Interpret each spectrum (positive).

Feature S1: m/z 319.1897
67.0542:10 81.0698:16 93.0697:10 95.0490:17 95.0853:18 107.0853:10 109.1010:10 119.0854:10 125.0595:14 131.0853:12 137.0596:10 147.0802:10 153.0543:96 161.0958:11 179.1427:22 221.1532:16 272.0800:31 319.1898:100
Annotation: Peaks explained: 221.1532 C14H21O2+, 179.1427 C12H19O+, 153.0543 C8H9O3+, 95.0853 C7H11+, 95.0490 C6H7O+, 81.0698 C6H9+. Ion formula C19H27O4+; adduct and structure open. Retention time: 4.9 min.

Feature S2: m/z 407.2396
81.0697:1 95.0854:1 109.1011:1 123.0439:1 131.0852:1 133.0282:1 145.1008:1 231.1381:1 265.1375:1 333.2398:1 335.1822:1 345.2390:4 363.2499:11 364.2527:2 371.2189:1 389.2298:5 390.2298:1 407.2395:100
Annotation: Fragment formulas: 389.2298 C21H34NaO5+, 363.2499 C20H36NaO4+, 345.2390 C20H34NaO3+, 333.2398 C19H34NaO3+, 131.0852 C10H11+, 123.0439 C7H7O2+. C21H36NaO6+; most likely C21H36O6 as [M+Na]+. No structure assigned. Retention time: 5.0 min.

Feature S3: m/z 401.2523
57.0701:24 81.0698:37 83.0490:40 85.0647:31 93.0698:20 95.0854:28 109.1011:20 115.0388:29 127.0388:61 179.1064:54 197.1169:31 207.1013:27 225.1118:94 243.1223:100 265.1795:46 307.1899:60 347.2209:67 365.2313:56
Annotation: Peaks explained: 365.2313 C21H33O5+, 347.2209 C21H31O4+, 307.1899 C18H27O4+, 243.1223 C12H19O5+, 225.1118 C12H17O4+, 127.0388 C6H7O3+. C21H37O7+; most likely C21H36O7 as [M+H]+. No structure assigned. Retention time: 5.0 min.

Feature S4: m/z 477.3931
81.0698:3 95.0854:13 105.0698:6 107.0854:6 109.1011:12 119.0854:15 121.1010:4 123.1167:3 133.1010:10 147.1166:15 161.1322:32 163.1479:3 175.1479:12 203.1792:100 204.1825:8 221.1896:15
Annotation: Ion formula C30H53O4+; adduct and structure open. Retention time: 5.0 min.

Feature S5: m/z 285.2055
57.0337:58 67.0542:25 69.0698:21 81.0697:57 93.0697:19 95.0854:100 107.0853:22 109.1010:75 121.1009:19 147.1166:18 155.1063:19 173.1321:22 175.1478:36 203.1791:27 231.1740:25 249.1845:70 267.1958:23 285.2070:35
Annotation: Fragment formulas: 249.1845 C16H25O2+, 109.1010 C8H13+, 95.0854 C7H11+, 57.0337 C3H5O+. Ion formula C16H29O4+; adduct and structure open. Retention time: 4.8 min.

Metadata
Source: Alternaria
Acquired on: Q Exactive
Material: fungal culture extract
Method: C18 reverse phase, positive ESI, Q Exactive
Extract: ethyl acetate
Time: 3 weeks
Study: Chemical and Genetic Fungal Diversity
Keywords: LCMS, ALTERNARIA
